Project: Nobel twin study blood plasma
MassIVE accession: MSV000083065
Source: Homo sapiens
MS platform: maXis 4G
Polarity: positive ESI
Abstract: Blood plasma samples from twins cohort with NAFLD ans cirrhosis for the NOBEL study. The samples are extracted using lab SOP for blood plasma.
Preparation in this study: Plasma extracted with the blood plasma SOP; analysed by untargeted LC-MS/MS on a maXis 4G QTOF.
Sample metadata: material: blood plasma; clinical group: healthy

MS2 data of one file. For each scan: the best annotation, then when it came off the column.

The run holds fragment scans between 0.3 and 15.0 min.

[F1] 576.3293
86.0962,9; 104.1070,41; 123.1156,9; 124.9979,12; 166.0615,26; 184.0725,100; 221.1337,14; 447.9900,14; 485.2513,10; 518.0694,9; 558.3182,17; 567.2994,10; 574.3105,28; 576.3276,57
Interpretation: Composition C28H51NO9P+; not identified further. Confidence 0.93. Observed at 5.4 min.
Peaks: 86.0962 C5H12N+; 104.1070 C5H14NO+; 184.0725 C9H12O4+•; 221.1337 C17H17+; 558.3182 C28H49NO8P+ (loss of H2O); 576.3276 C28H51NO9P+ precursor

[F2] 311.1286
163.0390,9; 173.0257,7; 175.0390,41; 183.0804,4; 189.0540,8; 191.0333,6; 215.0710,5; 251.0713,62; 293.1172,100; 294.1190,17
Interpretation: Composition C19H19O4+; not identified further. Confidence 1.00. Observed at 4.8 min.
Peaks: 163.0390 C9H7O3+; 175.0390 C10H7O3+; 183.0804 C13H11O+; 189.0540 C11H9O3+; 191.0333 C10H7O4+; 215.0710 C13H11O3+ (loss of C6H8O); 251.0713 C16H11O3+ (loss of C3H8O); 293.1172 C19H17O3+ (loss of H2O)

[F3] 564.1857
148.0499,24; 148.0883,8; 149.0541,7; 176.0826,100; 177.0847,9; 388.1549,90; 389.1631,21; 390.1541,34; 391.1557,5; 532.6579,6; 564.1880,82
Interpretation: Likely formula C25H30ClN5O8 ([M+H]+, ion C25H31ClN5O8+). Class: Diazinanes. Confidence 0.95. Observed at 1.7 min.
Possible structures for C25H30ClN5O8 [M+H]+ (probability): O=C(O)C1OC(Oc2ccc(N3CCN(CCCn4nc5ccccn5c4=O)CC3)cc2Cl)C(O)C(O)C1O (in silico), p=0.21; none of these, p=0.79
Peaks: 176.0826 C9H10N3O+; 388.1549 C19H23ClN5O2+; 564.1880 C25H31ClN5O8+ precursor

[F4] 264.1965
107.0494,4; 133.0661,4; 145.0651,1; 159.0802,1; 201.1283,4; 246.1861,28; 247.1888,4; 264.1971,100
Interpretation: Neutral formula C16H25NO2 ([M+H]+); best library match Desvenlafaxine, SMILES CN(C)CC(c1ccc(O)cc1)C1(O)CCCCC1. Belongs to Organic oxygen compounds > Organooxygen compounds. Observed at 2.2 min.
Peaks: 133.0661 C9H9O+; 145.0651 C10H9O+; 201.1283 C14H17O+ (loss of C2H9NO); 246.1861 C16H24NO+ (loss of H2O); 264.1971 C16H26NO2+ precursor

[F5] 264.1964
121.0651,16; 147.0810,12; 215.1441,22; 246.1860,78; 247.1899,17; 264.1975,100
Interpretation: N-Desmethylvenlafaxine, C16H25NO2, [M+H]+, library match (level 2). SMILES CNCC(c1ccc(OC)cc1)C1(O)CCCCC1. Compound class: Phenol ethers. Observed at 2.9 min.
Peaks: 121.0651 C8H9O+; 147.0810 C10H11O+; 215.1441 C15H19O+ (loss of CH7NO); 246.1860 C16H24NO+ (loss of H2O); 264.1975 C16H26NO2+ precursor

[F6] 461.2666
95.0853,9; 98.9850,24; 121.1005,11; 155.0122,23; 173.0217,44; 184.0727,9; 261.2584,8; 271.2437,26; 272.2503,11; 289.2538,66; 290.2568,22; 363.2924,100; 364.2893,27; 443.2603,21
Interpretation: Likely formula C23H41O7P ([M+H]+, ion C23H42O7P+). Class: Glycerophospholipids. Confidence 0.97. Observed at 8.1 min.
Peaks: 95.0853 C7H11+; 98.9850 H4O4P+; 121.1005 C9H13+; 173.0217 C3H10O6P+; 261.2584 C19H33+; 271.2437 C20H31+; 272.2503 C20H32+•; 289.2538 C20H33O+; 363.2924 C23H39O3+ (loss of H3PO4)

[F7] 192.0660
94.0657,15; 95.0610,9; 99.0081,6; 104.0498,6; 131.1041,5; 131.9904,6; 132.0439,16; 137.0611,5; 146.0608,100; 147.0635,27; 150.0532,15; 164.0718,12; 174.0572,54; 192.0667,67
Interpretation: Likely formula C10H9NO3 ([M+H]+, ion C10H10NO3+). Confidence 0.94. Observed at 2.9 min.
Possible structures for C10H9NO3 [M+H]+ (probability): (2-oxo-2,3-dihydro-1H-indol-3-yl)acetic acid, O=C(O)CC1C(O)=Nc2ccccc21, p=0.26; 2-oxo-1,2,3,4-tetrahydroquinoline-4-carboxylic acid, O=C(O)C1CC(O)=Nc2ccccc21, p=0.03; none of these, p=0.71
Peaks: 94.0657 C6H8N+ (loss of C4H2O3); 99.0081 C4H3O3+ (loss of C6H7N); 104.0498 C7H6N+ (loss of C3H4O3); 132.0439 C8H6NO+ (loss of C2H4O2); 146.0608 C9H8NO+ (loss of CH2O2); 164.0718 C9H10NO2+ (loss of CO); 192.0667 C10H10NO3+ precursor

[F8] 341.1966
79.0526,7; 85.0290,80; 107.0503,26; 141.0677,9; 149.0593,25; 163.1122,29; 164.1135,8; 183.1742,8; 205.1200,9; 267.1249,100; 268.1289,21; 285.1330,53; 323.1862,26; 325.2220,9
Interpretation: Likely formula C18H28O6 ([M+H]+, ion C18H29O6+). Class: Benzene and substituted derivatives. Confidence 0.94. Observed at 5.9 min.
Possible structures for C18H28O6 [M+H]+ (probability): CC(C)(C)c1cc(CCC(=O)OCC(CO)(CO)CO)ccc1O (in silico), p=0.22; none of these, p=0.78
Peaks: 85.0290 C4H5O2+; 107.0503 C7H7O+; 149.0593 C9H9O2+; 163.1122 C11H15O+; 183.1742 C12H23O+; 267.1249 C14H19O5+ (loss of C4H10O); 285.1330 C14H21O6+ (loss of C4H8); 323.1862 C18H27O5+ (loss of H2O)

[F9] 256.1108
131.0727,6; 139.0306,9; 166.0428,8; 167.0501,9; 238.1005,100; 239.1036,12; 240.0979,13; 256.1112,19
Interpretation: C13H18ClNO2, seen as [M+H]+. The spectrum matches Radafaxine, CC1NC(C)(C)COC1(O)c1cccc(Cl)c1 (MSI level 2). Ambiguous: hydroxybupropion (CC(NC(C)(C)CO)C(=O)c1cccc(Cl)c1) fits too. Observed at 2.5 min.
Peaks: 139.0306 C8H8Cl+; 166.0428 C9H9ClN+ (loss of C4H10O2); 238.1005 C13H17ClNO+ (loss of H2O); 256.1112 C13H19ClNO2+ precursor

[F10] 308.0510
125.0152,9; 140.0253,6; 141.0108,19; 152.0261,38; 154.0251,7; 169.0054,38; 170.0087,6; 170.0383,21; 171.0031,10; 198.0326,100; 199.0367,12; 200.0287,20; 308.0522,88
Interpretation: Tentative: Clopidogrel carboxylic acid (C15H14ClNO2S, [M+H]+), O=C(O)C(c1ccccc1Cl)N1CCc2sccc2C1, or a close isomer. Observed at 2.7 min.
Peaks: 125.0152 C7H6Cl+; 141.0108 C7H6ClO+; 152.0261 C8H7ClN+; 169.0054 C8H6ClO2+; 198.0326 C9H9ClNO2+; 308.0522 C15H15ClNO2S+ precursor

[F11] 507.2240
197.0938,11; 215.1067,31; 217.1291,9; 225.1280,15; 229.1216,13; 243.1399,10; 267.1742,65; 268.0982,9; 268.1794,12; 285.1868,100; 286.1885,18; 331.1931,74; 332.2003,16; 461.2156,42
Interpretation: Composition C26H35O10+; not identified further. Confidence 0.98. Observed at 5.3 min.
Peaks: 215.1067 C14H15O2+; 225.1280 C16H17O+; 229.1216 C15H17O2+; 243.1399 C16H19O2+; 267.1742 C19H23O+; 285.1868 C19H25O2+; 331.1931 C20H27O4+; 332.2003 C20H28O4+•; 461.2156 C25H33O8+ (loss of CH2O2)

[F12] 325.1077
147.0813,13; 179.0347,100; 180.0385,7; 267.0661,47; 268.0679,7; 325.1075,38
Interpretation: Likely formula C19H16O5 ([M+H]+, ion C19H17O5+). Confidence 1.00. Observed at 4.7 min.
Possible structures for C19H16O5 [M+H]+ (probability): 6-hydroxywarfarin, CC(=O)CC(c1ccccc1)c1c(O)c2cc(O)ccc2oc1=O, p=0.46; 7-Hydroxywarfarin, CC(=O)CC(c1ccccc1)c1c(O)c2ccc(O)cc2oc1=O, p=0.25; R-8-Hydroxywarfarin, CC(=O)CC(c1ccccc1)c1c(O)c2cccc(O)c2oc1=O, p=0.17; none of these, p=0.12
Peaks: 147.0813 C10H11O+; 179.0347 C9H7O4+; 267.0661 C16H11O4+ (loss of C3H6O); 325.1075 C19H17O5+ precursor

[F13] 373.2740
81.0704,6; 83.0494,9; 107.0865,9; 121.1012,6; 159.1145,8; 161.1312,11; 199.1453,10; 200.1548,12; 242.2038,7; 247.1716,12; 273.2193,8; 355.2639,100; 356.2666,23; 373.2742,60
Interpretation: Composition C24H37O3+; not identified further. Class: Steroids and steroid derivatives. Confidence 0.99. Observed at 4.7 min.
Peaks: 81.0704 C6H9+; 83.0494 C5H7O+; 107.0865 C8H11+; 121.1012 C9H13+; 355.2639 C24H35O2+ (loss of H2O); 373.2742 C24H37O3+ precursor

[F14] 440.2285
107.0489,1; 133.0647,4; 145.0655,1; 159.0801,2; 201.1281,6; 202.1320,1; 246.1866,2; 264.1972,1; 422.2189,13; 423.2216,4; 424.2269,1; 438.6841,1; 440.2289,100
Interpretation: Likely formula C22H33NO8 ([M+H]+, ion C22H34NO8+). Class: Organooxygen compounds. Confidence 0.98. Observed at 1.8 min.
Possible structures for C22H33NO8 [M+H]+ (probability): CN(C)CC(c1ccc(OC2OC(C(=O)O)C(O)C(O)C2O)cc1)C1(O)CCCCC1, p=0.47; CN(C)CC(c1ccc(O)cc1)C1(OC2OC(C(=O)O)C(O)C(O)C2O)CCCCC1 (in silico), p=0.08; none of these, p=0.45
Peaks: 107.0489 C7H7O+; 133.0647 C9H9O+; 145.0655 C10H9O+; 159.0801 C11H11O+; 201.1281 C14H17O+; 246.1866 C16H24NO+; 264.1972 C16H26NO2+; 422.2189 C22H32NO7+ (loss of H2O); 440.2289 C22H34NO8+ precursor

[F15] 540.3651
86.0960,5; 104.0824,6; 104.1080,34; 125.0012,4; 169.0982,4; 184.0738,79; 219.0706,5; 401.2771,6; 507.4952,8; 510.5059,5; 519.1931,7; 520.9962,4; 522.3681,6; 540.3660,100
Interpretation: Composition C26H55NO8P+; not identified further. Class: Glycerophospholipids. Confidence 0.95. Observed at 6.0 min.
Peaks: 86.0960 C5H12N+; 104.1080 C5H14NO+; 184.0738 C5H15NO4P+; 540.3660 C26H55NO8P+ precursor

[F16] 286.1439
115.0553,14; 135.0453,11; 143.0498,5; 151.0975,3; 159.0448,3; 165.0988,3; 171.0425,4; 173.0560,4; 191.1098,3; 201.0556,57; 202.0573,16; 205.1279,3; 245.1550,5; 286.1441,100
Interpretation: Composition C17H20NO3+; not identified further. Confidence 1.00. Observed at 5.8 min.
Peaks: 115.0553 C9H7+; 135.0453 C8H7O2+; 143.0498 C10H7O+; 159.0448 C10H7O2+; 201.0556 C12H9O3+ (loss of C5H11N); 286.1441 C17H20NO3+ precursor

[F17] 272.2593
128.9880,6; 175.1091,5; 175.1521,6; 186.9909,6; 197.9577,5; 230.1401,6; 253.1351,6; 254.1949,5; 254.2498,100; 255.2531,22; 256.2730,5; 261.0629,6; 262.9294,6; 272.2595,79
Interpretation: Composition C16H34NO2+; not identified further. Confidence 0.95. Observed at 5.6 min.
Possible structures for C16H33NO2 [M+H]+ (probability): 3-dehydrohexadecasphinganine, CCCCCCCCCCCCCC(=O)C(N)CO, p=0.15; none of these, p=0.85
Peaks: 254.2498 C16H32NO+ (loss of H2O); 272.2595 C16H34NO2+ precursor

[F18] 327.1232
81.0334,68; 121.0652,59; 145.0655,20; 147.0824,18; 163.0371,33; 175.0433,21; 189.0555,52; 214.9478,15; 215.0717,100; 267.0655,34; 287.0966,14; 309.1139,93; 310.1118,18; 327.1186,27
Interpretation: Composition C19H19O5+; not identified further. Confidence 0.98. Observed at 3.9 min.
Peaks: 81.0334 C5H5O+; 121.0652 C8H9O+; 145.0655 C10H9O+; 189.0555 C11H9O3+; 215.0717 C13H11O3+; 267.0655 C16H11O4+ (loss of C3H8O); 309.1139 C19H17O4+ (loss of H2O)

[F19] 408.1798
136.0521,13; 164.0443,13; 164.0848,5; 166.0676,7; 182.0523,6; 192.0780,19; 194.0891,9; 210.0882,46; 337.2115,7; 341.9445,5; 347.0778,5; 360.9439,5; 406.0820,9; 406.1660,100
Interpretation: Formula only (level 4): C17H22FN7O4, [M+H]+. Observed at 2.6 min.
Peaks: 136.0521 C3H7FN3O2+; 166.0676 C9H9FNO+

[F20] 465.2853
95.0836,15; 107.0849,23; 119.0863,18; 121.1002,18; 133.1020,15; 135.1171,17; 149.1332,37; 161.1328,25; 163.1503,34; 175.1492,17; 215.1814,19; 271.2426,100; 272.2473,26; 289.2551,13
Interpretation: Composition C26H41O7+; not identified further. Confidence 0.99. Observed at 5.9 min.
Peaks: 107.0849 C8H11+; 119.0863 C9H11+; 133.1020 C10H13+; 135.1171 C10H15+; 149.1332 C11H17+; 161.1328 C12H17+; 175.1492 C13H19+; 271.2426 C20H31+; 289.2551 C20H33O+

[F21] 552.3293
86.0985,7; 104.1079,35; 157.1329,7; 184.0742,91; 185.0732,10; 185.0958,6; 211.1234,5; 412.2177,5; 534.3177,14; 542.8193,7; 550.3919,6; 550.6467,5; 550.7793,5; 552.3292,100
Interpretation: Composition C26H51NO9P+; not identified further. Confidence 0.99. Observed at 4.8 min.
Peaks: 104.1079 C5H14NO+; 184.0742 C5H15NO4P+; 185.0958 C13H13O+; 534.3177 C26H49NO8P+ (loss of H2O); 552.3292 C26H51NO9P+ precursor

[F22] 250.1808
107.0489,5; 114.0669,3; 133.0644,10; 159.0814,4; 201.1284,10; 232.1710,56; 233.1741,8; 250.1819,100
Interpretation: Level 2: N,O-Didesvenlafaxine | C15H23NO2 | [M+H]+ | CNCC(c1ccc(O)cc1)C1(O)CCCCC1. Observed at 2.2 min.
Peaks: 107.0489 C7H7O+; 133.0644 C9H9O+; 201.1284 C14H17O+ (loss of CH7NO); 232.1710 C15H22NO+ (loss of H2O); 250.1819 C15H24NO2+ precursor

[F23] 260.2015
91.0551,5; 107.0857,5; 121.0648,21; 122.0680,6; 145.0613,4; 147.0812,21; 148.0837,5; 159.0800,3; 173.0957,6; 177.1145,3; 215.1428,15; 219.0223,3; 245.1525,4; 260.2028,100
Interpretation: Composition C17H26NO+; not identified further. Confidence 1.00. Observed at 3.0 min.
Possible structures (probability): Venlafaxine, COc1ccc(C(CN(C)C)C2(O)CCCCC2)cc1 as [M+H-H2O]+, p=0.26; COc1ccc(C(CN(C)C)C2=CCCCC2)cc1 as [M+H]+, p=0.05; none of these, p=0.69
Peaks: 91.0551 C7H7+; 107.0857 C8H11+; 121.0648 C8H9O+; 147.0812 C10H11O+; 159.0800 C11H11O+; 173.0957 C12H13O+ (loss of C5H13N); 215.1428 C15H19O+ (loss of C2H7N); 260.2028 C17H26NO+ precursor

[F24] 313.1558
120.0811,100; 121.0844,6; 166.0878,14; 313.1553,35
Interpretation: Phe-Phe, NC(Cc1ccccc1)C(=O)NC(Cc1ccccc1)C(=O)O or a close isomer (C18H20N2O3, [M+H]+). Class: Carboxylic acids and derivatives. Confidence 0.95. Observed at 2.5 min.
Possible structures for C18H20N2O3 [M+H]+ (probability): Phe-Phe, NC(Cc1ccccc1)C(=O)NC(Cc1ccccc1)C(=O)O, p=0.48; none of these, p=0.52
Peaks: 120.0811 C8H10N+; 313.1553 C18H21N2O3+ precursor

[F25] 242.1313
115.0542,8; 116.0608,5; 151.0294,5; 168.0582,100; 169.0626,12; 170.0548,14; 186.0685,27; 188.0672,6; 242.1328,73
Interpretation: [M+H]+ of C13H20ClNO: threo-Dihydrobupropion, CC(NC(C)(C)C)C(O)c1cccc(Cl)c1. Class: Benzene and substituted derivatives. Confidence 0.96. Observed at 2.9 min.
Possible structures for C13H20ClNO [M+H]+ (probability): threo-Dihydrobupropion, CC(NC(C)(C)C)C(O)c1cccc(Cl)c1, p=0.96; none of these, p=0.04
Peaks: 115.0542 C9H7+; 168.0582 C9H11ClN+ (loss of C4H10O); 186.0685 C9H13ClNO+ (piece *NC(C)C(O)c1cccc(Cl)c1); 242.1328 C13H21ClNO+ precursor

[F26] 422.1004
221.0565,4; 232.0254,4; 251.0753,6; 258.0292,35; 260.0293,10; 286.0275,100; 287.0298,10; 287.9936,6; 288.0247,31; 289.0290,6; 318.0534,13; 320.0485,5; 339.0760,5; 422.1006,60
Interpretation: O-Des[2-aminoethyl]-O-carboxymethyl dehydroamlodipine, CCOC(=O)c1c(COCC(=O)O)nc(C)c(C(=O)OC)c1-c1ccccc1Cl or a close isomer (C20H20ClNO7, [M+H]+). Class: Benzene and substituted derivatives. Confidence 0.91. Observed at 5.2 min.
Possible structures for C20H20ClNO7 [M+H]+ (probability): O-Des[2-aminoethyl]-O-carboxymethyl dehydroamlodipine, CCOC(=O)c1c(COCC(=O)O)nc(C)c(C(=O)OC)c1-c1ccccc1Cl, p=0.42; none of these, p=0.58
Peaks: 232.0254 C11H6NO5+; 258.0292 C11H11ClO5+•; 286.0275 C15H9ClNO3+; 318.0534 C16H13ClNO4+; 320.0485 C19H11ClNO2+; 422.1006 C20H21ClNO7+ precursor
